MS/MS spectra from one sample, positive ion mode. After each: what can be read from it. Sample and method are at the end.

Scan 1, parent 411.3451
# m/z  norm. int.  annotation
95.0851  0.92  C7H11+
97.1007  0.08  C7H13+
109.1009  0.44  C8H13+
123.1166  0.13  C9H15+
137.1323  0.19  C10H17+
155.1427  0.60  C10H19O+
165.1635  0.08  C12H21+
183.1740  0.35  C12H23O+
411.3455  1.00  C25H47O4+ (precursor)
Call: Composition C25H47O4+; not identified further. Confidence 0.99. RT 23.5 min.

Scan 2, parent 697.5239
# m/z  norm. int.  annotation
146.9817  0.15  C2H5NaO4P+
514.4585  1.00  C32H61NNaO2+
638.4514  0.37  C34H66NNaO6P+ (C3H9N lost)
Call: Lipid SM 32:1;O2 (C37H75N2O6P, [M+Na]+); chains and positions are not fixed. Confidence 0.97. RT 16.1 min.

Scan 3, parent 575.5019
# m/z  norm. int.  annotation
95.0852  0.43  C7H11+
97.1008  0.08  C7H13+
109.1009  0.28  C8H13+
121.1009  0.08  C9H13+
123.1166  0.22  C9H15+
135.1167  0.08  C10H15+
137.1324  0.12  C10H17+
239.2368  0.12  C16H31O+
263.2366  0.16  C18H31O+
575.5024  1.00  C37H67O4+ (precursor)
Call: Composition C37H67O4+; not identified further. Confidence 0.99. RT 15.2 min.

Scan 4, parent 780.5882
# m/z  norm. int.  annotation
93.0696  0.05  C7H9+
95.0852  0.06  C7H11+
107.0853  0.04  C8H11+
119.0853  0.04  C9H11+
121.1011  0.06  C9H13+
294.3152  0.14  C20H40N+
389.3049  1.00  C25H41O3+
392.2921  0.20  C20H43NO4P+
Call: Composition C45H83NO7P+; not identified further. Confidence 1.00. RT 22.8 min.

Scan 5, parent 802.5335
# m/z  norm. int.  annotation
146.9816  0.45  C2H5NaO4P+
184.0730  0.04
313.2733  0.07  C19H37O3+
487.2213  0.05  C25H37NaO6P+
597.4866  0.16  C39H65O4+
619.4687  1.00
743.4602  0.13  C41H69NaO8P+ (C3H9N lost)
Call: C44H78NNaO8P+; most likely C44H78NO8P as [M+Na]+. No structure assigned. Confidence 0.99. RT 17.6 min.

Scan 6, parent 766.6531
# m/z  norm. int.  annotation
252.2688  0.13  C17H34N+
264.2683  1.00  C18H34N+
265.2718  0.12
282.2790  0.12  C18H36NO+
588.6085  0.05  C40H78NO+
Call: C46H88NO7+; most likely C46H89NO8 as [M+H-H2O]+. No structure assigned. Confidence 0.99. RT 23.5 min.

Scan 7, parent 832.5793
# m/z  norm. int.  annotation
146.9816  0.43  C2H5NaO4P+
341.3024  0.07
627.5375  0.14  C44H69NO+•
649.5155  1.00
773.5076  0.15  C43H75NaO8P+ (C3H9N lost)
Call: Composition C46H84NNaO8P+; not identified further. Confidence 0.91. RT 20.7 min.

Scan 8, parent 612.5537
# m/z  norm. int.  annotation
97.1007  0.14  C7H13+
109.1012  0.18  C8H13+
255.2310  0.20  C16H31O2+
264.2682  0.57  C18H34N+
283.2625  0.45  C18H35O2+
284.2673  0.16
313.2732  1.00  C19H37O3+
339.2884  1.00  C21H39O3+
390.3740  0.32
577.5198  0.34  C37H69O4+ (H2O + NH3 lost)
Call: Composition C37H74NO5+; not identified further. Confidence 1.00. RT 23.3 min.

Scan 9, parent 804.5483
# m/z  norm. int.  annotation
146.9816  0.39  C2H5NaO4P+
313.2734  0.07  C19H37O3+
489.2369  0.04  C25H39NaO6P+
599.5032  0.16  C39H67O4+
621.4845  1.00
745.4774  0.16  C41H71NaO8P+ (C3H9N lost)
804.5500  0.05  C44H80NNaO8P+ (precursor)
Call: C44H80NNaO8P+; most likely C44H80NO8P as [M+Na]+. No structure assigned. Class: Glycerophospholipids. Confidence 0.95. RT 18.9 min.

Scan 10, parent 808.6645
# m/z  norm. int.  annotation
146.9815  0.40
184.0729  1.00
185.0766  0.08
262.2523  0.13  C18H32N+
264.2679  0.31  C18H34N+
603.5306  0.11
624.5668  0.46
625.5753  0.53  C39H77O5+
748.5607  0.13
749.5739  0.19
Call: hexosylceramide; HexCer 42:3;O2; C48H89NO8; [M+H]+. RT 22.6 min.

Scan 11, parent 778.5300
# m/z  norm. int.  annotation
146.9816  0.50  C2H5NaO4P+
573.4867  0.28
595.4691  1.00
719.4612  0.58
778.5341  0.34  C42H78NNaO8P+ (precursor)
Call: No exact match. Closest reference: PC 34:1 ([M+Na]+ 782.5670), shifted by -4.0313 (-H4). Ion C42H78NNaO8P+, neutral C42H78NO8P. Likely change: four fewer hydrogens (two more double bonds or rings). RT 17.6 min.

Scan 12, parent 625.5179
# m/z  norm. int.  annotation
91.0538  0.22  C7H7+
95.0852  0.36  C7H11+
109.1009  0.21  C8H13+
119.0853  0.26  C9H11+
121.1010  0.27  C9H13+
133.1010  0.20  C10H13+
135.1167  0.23  C10H15+
203.1792  0.24  C15H23+
339.2888  1.00  C21H39O3+
625.5181  0.41  C41H69O4+ (precursor)
Call: C41H69O4+; most likely C41H70O5 as [M+H-H2O]+. No structure assigned. Class: Glycerolipids. Confidence 0.98. RT 15.2 min.

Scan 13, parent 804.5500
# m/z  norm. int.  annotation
146.9818  0.47  C2H5NaO4P+
465.2374  0.04
599.5034  0.24  C39H67O4+
621.4847  1.00
622.4883  0.07
745.4773  0.49  C41H71NaO8P+ (C3H9N lost)
804.5503  0.28  C44H80NNaO8P+ (precursor)
Call: C44H80NNaO8P+; most likely C44H80NO8P as [M+Na]+. No structure assigned. Confidence 0.94. RT 17.6 min.

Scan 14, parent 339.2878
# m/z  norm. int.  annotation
95.0852  0.19  C7H11+
97.1008  0.15  C7H13+
107.0852  0.06  C8H11+
109.1009  0.13  C8H13+
111.1165  0.06  C8H15+
121.1010  0.16  C9H13+
135.1167  0.17  C10H15+
149.1323  0.08  C11H17+
265.2522  0.07  C18H33O+ (C3H6O2 lost)
339.2887  1.00  C21H39O3+ (precursor)
Call: Composition C21H39O3+; not identified further. May be an in-source fragment. Confidence 1.00. RT 23.4 min.

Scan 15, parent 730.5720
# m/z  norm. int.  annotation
294.3150  0.11  C20H40N+
339.2887  1.00  C21H39O3+
340.2920  0.17
392.2921  0.16  C20H43NO4P+
Call: Composition C41H81NO7P+; not identified further. Confidence 0.99. RT 23.0 min.

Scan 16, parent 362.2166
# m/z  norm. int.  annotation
97.0643  0.74  C6H9O+
99.0436  1.00  C5H7O2+
101.0594  0.35  C5H9O2+
111.0802  0.18  C7H11O+
113.0595  0.67  C6H9O2+
115.0751  0.35  C6H11O2+
123.0802  0.24  C8H11O+
132.1378  0.24
157.0857  0.21  C8H13O3+
344.1843  0.18
Call: Composition C17H32NO7+; not identified further. Confidence 0.97. RT 14.2 min.

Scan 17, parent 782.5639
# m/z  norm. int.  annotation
146.9816  1.00  C2H5NaO4P+
184.0718  0.09
467.2473  0.05
577.5175  0.45
599.5016  0.55
723.4980  0.11
Call: Lipid PC 34:1 (C42H82NO8P, [M+Na]+); chains and positions are not fixed. Confidence 0.96. RT 20.6 min.

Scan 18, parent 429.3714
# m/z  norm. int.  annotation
149.0959  0.06  C10H13O+
163.1117  0.19  C11H15O+
165.0908  1.00  C10H13O2+
177.0908  0.08  C11H13O2+
191.1064  0.10  C12H15O2+
205.1221  0.14  C13H17O2+
219.1376  0.11  C14H19O2+
233.1535  0.07  C15H21O2+
401.3411  0.06  C27H45O2+ (C2H4 lost)
429.3723  0.55  C29H49O2+ (precursor)
Call: Composition C29H49O2+; not identified further. Confidence 0.98. RT 16.2 min.

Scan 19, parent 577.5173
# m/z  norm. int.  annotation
95.0851  0.33  C7H11+
97.1007  0.15  C7H13+
109.1008  0.24  C8H13+
111.1164  0.09  C8H15+
121.1009  0.15  C9H13+
123.1165  0.12  C9H15+
135.1165  0.16  C10H15+
239.2366  0.10  C16H31O+
265.2519  0.14  C18H33O+
577.5175  1.00  C37H69O4+ (precursor)
Call: Composition C37H69O4+; not identified further. Class: Glycerolipids. Confidence 1.00. RT 16.8 min.

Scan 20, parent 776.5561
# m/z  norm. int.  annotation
91.0538  0.07  C7H7+
93.0695  0.07  C7H9+
105.0696  0.06  C8H9+
119.0853  0.06  C9H11+
131.0854  0.07  C10H11+
133.1010  0.06  C10H13+
184.0731  0.24  C5H15NO4P+
294.3150  0.16  C20H40N+
385.2734  1.00  C25H37O3+
392.2920  0.25  C20H43NO4P+
Call: Composition C45H79NO7P+; not identified further. Confidence 1.00. RT 21.5 min.

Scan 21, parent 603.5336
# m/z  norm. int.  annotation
95.0852  0.39  C7H11+
97.1008  0.13  C7H13+
109.1009  0.28  C8H13+
111.1166  0.07  C8H15+
121.1011  0.10  C9H13+
123.1167  0.18  C9H15+
135.1167  0.08  C10H15+
137.1324  0.10  C10H17+
263.2366  0.13  C18H31O+
603.5339  1.00  C39H71O4+ (precursor)
Call: C39H71O4+; most likely C39H72O5 as [M+H-H2O]+. No structure assigned. Confidence 0.92. RT 17.2 min.

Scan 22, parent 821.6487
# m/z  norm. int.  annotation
146.9817  0.10  C2H5NaO4P+
638.5836  1.00
762.5759  0.38  C43H82NNaO6P+ (C3H9N lost)
Call: C46H91N2NaO6P+; most likely C46H91N2O6P as [M+Na]+. No structure assigned. Confidence 0.99. RT 22.9 min.

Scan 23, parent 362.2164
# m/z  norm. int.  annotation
95.0853  0.25  C7H11+
97.0644  0.93  C6H9O+
99.0436  1.00  C5H7O2+
101.0593  0.42  C5H9O2+
113.0595  0.67  C6H9O2+
115.0747  0.28  C6H11O2+
123.0807  0.28  C8H11O+
131.0701  0.22  C6H11O3+
132.1379  0.29
157.0856  0.23  C8H13O3+
Call: Composition C17H32NO7+; not identified further. Confidence 0.97. RT 14.7 min.

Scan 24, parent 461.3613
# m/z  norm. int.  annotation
131.0853  0.11  C10H11+
137.0958  0.19  C9H13O+
149.0231  0.47  C8H5O3+
149.0959  0.11  C10H13O+
165.0907  0.24  C10H13O2+
177.0907  1.00  C11H13O2+
191.1429  0.19  C13H19O+
233.1533  0.14  C15H21O2+
401.3768  0.22
429.3719  0.69
Call: Tentative composition C29H49O4+. Confidence 0.83. RT 16.3 min.

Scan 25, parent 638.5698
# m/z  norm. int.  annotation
95.0843  0.07
283.2629  1.00  C18H35O2+
297.2781  0.14  C19H37O2+
310.3083  0.18
311.2928  0.97  C20H39O2+
337.2723  0.18  C21H37O3+
339.2889  0.28  C21H39O3+
341.3042  0.16  C21H41O3+
582.2509  0.09
620.5980  0.09
Call: C39H76NO5+; most likely C39H72O5 as [M+NH4]+. No structure assigned. Class: Glycerolipids. Confidence 0.94. RT 23.5 min.

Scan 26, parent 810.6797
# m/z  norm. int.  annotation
146.9812  0.06
184.0731  0.86
252.2686  0.09  C17H34N+
262.2527  0.05  C18H32N+
264.2681  1.00  C18H34N+
282.2791  0.15  C18H36NO+
626.5836  0.24
627.5883  0.24
750.5759  0.10
751.5799  0.12
Call: Fragments are those of a hexosylceramide. Mass fits HexCer 18:1;O2/24:1, C48H91NO8, as [M+H]+. Double-bond positions are not determined. RT 23.5 min.

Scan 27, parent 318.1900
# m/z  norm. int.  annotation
95.0852  0.07  C7H11+
97.0644  0.41  C6H9O+
99.0437  1.00  C5H7O2+
101.0594  0.15  C5H9O2+
113.0596  0.10  C6H9O2+
115.0751  0.32  C6H11O2+
123.0801  0.09  C8H11O+
141.0907  0.09  C8H13O2+
157.0859  0.40  C8H13O3+
169.0859  0.08  C9H13O3+
Call: Composition C15H28NO6+; not identified further. Confidence 0.98. RT 14.2 min.

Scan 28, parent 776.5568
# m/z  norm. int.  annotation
91.0538  0.06  C7H7+
93.0695  0.07  C7H9+
119.0853  0.07  C9H11+
131.0854  0.06  C10H11+
133.1011  0.05  C10H13+
184.0732  0.41  C5H15NO4P+
185.0766  0.09
294.3151  0.16  C20H40N+
385.2735  1.00  C25H37O3+
392.2921  0.24  C20H43NO4P+
Call: Composition C45H79NO7P+; not identified further. Confidence 1.00. RT 21.7 min.

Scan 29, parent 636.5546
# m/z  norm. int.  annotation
95.0852  0.13  C7H11+
109.1010  0.10  C8H13+
121.1010  0.07  C9H13+
135.1166  0.09  C10H15+
245.2251  0.05  C18H29+
263.2361  0.06  C18H31O+
265.2518  0.05  C18H33O+
337.2734  0.82  C21H37O3+
339.2886  1.00  C21H39O3+
601.5173  0.31  C39H69O4+ (H2O + NH3 lost)
Call: DG 18:1_18:2, C39H70O5, [M+NH4]+; diacylglycerol by its class-specific fragments. RT 22.5 min.

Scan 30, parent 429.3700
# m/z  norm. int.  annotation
149.0960  0.06  C10H13O+
163.1117  0.19  C11H15O+
165.0908  1.00  C10H13O2+
177.0909  0.08  C11H13O2+
191.1065  0.09  C12H15O2+
205.1223  0.14  C13H17O2+
219.1377  0.11  C14H19O2+
233.1536  0.06  C15H21O2+
401.3410  0.06  C27H45O2+ (C2H4 lost)
429.3725  0.78  C29H49O2+ (precursor)
Call: Composition C29H49O2+; not identified further. Class: Prenol lipids. Confidence 0.98. RT 19.0 min.
Possible structures for C29H48O2 [M+H]+ (probability): Cc1c(C)c2c(c(C)c1O)CCC(C)(C=CCC(C)CCCC(C)CCCC(C)C)O2 (0.26); none of these (0.74)

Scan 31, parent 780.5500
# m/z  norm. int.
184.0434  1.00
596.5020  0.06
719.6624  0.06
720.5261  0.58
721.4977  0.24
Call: Composition C44H79NO8P+; not identified further. Confidence 0.95. RT 17.6 min.

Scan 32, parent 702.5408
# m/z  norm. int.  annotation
95.0852  0.05  C7H11+
266.2841  0.09  C18H36N+
292.2997  0.04  C20H38N+
313.2737  0.57  C19H37O3+
339.2889  1.00  C21H39O3+
364.2610  0.15  C18H39NO4P+
390.2763  0.08  C20H41NO4P+
Call: Composition C39H77NO7P+; not identified further. Confidence 0.99. RT 21.8 min.

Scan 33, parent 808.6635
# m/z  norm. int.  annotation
252.2685  0.19  C17H34N+
264.2681  1.00  C18H34N+
282.2788  0.10  C18H36NO+
628.6019  0.12  C42H78NO2+
630.6182  0.08  C42H80NO2+
Call: [M+H]+ of HexCer 18:1;O2/24:2, C48H89NO8 (rule-based lipid annotation). RT 23.2 min.

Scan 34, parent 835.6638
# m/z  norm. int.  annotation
146.9819  0.16  C2H5NaO4P+
652.6006  1.00
653.6044  0.45
654.6100  0.05
776.5935  0.39  C44H84NNaO6P+ (C3H9N lost)
777.5971  0.20
Call: Lipid SM 42:2;O2 (C47H93N2O6P, [M+Na]+); chains and positions are not fixed. Confidence 1.00. RT 23.1 min.

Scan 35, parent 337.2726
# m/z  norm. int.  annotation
95.0852  0.14  C7H11+
97.1008  0.05  C7H13+
109.1009  0.11  C8H13+
121.1010  0.05  C9H13+
123.1166  0.07  C9H15+
135.1167  0.04  C10H15+
161.1323  0.04  C12H17+
245.2261  0.05  C18H29+ (C3H8O3 lost)
263.2365  0.11  C18H31O+ (C3H6O2 lost)
337.2733  1.00  C21H37O3+ (precursor)
Call: Composition C21H37O3+; not identified further. Confidence 1.00. RT 22.5 min.

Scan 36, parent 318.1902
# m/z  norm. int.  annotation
95.0852  0.07  C7H11+
97.0645  0.38  C6H9O+
99.0437  1.00  C5H7O2+
101.0595  0.14  C5H9O2+
109.0646  0.06  C7H9O+
113.0595  0.09  C6H9O2+
115.0751  0.28  C6H11O2+
123.0808  0.09  C8H11O+
141.0908  0.08  C8H13O2+
157.0859  0.36  C8H13O3+
Call: Composition C15H28NO6+; not identified further. Confidence 0.99. RT 15.4 min.

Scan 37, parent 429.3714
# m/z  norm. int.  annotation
149.0959  0.06  C10H13O+
163.1116  0.18  C11H15O+
165.0907  1.00  C10H13O2+
177.0908  0.08  C11H13O2+
191.1063  0.11  C12H15O2+
205.1221  0.15  C13H17O2+
219.1375  0.12  C14H19O2+
233.1533  0.07  C15H21O2+
401.3407  0.06  C27H45O2+ (C2H4 lost)
429.3721  0.57  C29H49O2+ (precursor)
Call: Composition C29H49O2+; not identified further. Confidence 0.99. RT 16.0 min.

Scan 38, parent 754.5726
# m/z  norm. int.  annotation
95.0851  0.07  C7H11+
294.3149  0.11  C20H40N+
363.2889  1.00  C23H39O3+
392.2920  0.18  C20H43NO4P+
Call: Composition C43H81NO7P+; not identified further. Class: Glycerophospholipids. Confidence 1.00. RT 22.5 min.

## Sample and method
Source: Homo sapiens
Acquired on: LTQ Velos ETD
Study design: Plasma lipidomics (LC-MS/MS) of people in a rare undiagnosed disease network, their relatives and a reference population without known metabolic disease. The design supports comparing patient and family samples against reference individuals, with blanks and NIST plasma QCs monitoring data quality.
Material: blood plasma
Method: LC-MS/MS lipidomics positive mode
Clinical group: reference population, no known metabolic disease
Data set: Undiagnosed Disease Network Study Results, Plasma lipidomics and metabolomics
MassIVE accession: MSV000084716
